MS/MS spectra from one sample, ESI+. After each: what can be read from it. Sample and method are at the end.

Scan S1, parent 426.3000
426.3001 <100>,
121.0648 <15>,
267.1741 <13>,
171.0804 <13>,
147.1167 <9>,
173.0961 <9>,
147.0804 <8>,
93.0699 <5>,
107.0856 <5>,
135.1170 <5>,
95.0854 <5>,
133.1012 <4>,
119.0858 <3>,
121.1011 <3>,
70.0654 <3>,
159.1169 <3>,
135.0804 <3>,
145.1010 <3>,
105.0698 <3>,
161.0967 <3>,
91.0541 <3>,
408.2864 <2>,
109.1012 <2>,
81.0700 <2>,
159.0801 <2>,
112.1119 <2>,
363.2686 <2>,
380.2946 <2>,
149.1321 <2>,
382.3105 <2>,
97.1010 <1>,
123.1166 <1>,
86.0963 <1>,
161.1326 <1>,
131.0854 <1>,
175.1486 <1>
Ion formula C27H40NO3+; adduct and structure open. Confidence 0.99. Eluted at 531 s.

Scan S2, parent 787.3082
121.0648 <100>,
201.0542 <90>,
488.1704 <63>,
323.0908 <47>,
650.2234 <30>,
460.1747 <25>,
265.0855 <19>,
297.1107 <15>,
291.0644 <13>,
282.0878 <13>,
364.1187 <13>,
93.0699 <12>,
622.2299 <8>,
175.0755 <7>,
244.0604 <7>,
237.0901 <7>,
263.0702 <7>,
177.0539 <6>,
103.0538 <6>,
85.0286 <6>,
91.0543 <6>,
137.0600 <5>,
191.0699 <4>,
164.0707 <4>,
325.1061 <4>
Ion C42H47N2O13+, likely [M+H]+ of C42H46N2O13; structure open. Likely class: Lignan glycosides. Confidence 0.93. Eluted at 536 s.

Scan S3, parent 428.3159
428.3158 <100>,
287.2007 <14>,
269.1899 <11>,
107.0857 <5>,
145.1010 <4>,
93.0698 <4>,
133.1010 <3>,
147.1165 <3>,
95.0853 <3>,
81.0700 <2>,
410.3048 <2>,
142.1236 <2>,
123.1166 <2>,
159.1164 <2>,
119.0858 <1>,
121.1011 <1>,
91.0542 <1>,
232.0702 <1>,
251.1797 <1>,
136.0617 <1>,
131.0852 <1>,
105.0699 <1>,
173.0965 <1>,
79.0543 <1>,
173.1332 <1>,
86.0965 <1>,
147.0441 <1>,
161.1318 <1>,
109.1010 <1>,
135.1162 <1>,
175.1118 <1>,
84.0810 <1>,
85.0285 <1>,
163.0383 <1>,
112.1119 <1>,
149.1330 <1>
Ion formula C27H42NO3+; adduct and structure open. Likely class: Steroids and steroid derivatives. Confidence 1.00. Eluted at 537 s.

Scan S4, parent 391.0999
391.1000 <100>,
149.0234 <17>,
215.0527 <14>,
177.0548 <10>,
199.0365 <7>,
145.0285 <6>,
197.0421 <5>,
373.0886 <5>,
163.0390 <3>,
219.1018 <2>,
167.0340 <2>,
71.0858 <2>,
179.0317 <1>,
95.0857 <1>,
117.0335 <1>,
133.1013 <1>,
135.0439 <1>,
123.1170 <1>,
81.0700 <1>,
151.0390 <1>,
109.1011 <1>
Formula C17H20O9, ion [M+Na]+. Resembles 3-O-Feruloylquinic acid (COc1cc(C=CC(=O)OC2CC(O)(C(=O)O)CC(O)C2O)ccc1O) but not peak for peak; possibly an isomer. Compound class: Organic oxygen compounds / Organooxygen compounds. Eluted at 554 s.

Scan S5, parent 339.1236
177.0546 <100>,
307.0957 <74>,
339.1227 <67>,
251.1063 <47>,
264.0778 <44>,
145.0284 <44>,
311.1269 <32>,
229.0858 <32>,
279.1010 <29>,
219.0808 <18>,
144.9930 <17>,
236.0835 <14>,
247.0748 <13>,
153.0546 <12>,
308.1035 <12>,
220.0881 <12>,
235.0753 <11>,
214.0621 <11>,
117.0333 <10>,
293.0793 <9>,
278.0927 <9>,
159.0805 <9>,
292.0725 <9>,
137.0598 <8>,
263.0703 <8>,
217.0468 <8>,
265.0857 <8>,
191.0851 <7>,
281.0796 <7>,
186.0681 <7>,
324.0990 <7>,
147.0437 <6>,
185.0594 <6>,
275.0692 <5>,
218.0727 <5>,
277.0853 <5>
Ion formula C20H19O5+; adduct and structure open. Confidence 1.00. Eluted at 556 s.

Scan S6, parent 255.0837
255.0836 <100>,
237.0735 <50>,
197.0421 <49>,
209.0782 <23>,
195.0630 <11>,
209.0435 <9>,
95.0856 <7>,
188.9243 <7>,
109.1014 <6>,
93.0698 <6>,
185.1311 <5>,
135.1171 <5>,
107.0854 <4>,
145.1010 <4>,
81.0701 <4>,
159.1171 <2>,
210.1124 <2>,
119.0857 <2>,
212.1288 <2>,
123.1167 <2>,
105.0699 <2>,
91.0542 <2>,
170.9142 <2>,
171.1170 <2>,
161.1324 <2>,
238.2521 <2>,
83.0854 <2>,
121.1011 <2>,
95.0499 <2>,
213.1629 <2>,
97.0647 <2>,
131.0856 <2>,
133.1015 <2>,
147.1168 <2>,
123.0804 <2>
Ion C10H16NaO6+, likely [M+Na]+ of C10H16O6; structure open. Confidence 0.94. Eluted at 564 s.

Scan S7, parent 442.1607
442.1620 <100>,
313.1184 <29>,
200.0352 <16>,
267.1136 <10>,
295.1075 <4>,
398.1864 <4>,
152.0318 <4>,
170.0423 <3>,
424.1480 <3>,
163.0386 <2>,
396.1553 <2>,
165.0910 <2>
Tentative composition C22H24N3O7+. Confidence 0.65. Eluted at 566 s.

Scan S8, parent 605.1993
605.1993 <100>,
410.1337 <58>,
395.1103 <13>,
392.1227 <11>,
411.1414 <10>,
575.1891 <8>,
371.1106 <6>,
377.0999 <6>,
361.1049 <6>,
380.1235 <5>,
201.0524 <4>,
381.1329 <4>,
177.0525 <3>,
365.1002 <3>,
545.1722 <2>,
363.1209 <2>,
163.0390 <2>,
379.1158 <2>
Ion C31H34NaO11+, likely [M+Na]+ of C31H34O11; structure open. Likely class: 2-arylbenzofuran flavonoids. Confidence 0.99. Eluted at 567 s.
Structure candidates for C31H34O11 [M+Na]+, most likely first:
COc1cc(C(=O)C(CO)Oc2c(OC)cc(C3Oc4c(OC)cc(C=CCO)cc4C3CO)cc2OC)ccc1O (in silico) 0.18
none of these 0.82

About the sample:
Species: Solanum lycopersicum
Acquired on: Q Exactive
Study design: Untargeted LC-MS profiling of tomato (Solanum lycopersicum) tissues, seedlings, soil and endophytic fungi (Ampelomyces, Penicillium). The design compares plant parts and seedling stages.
Extract: methanol-water (1:1)
Time: 2 days post planting
Material: Seedling
Method: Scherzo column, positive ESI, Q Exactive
Data set: Tomato Endophyte Positive Mode
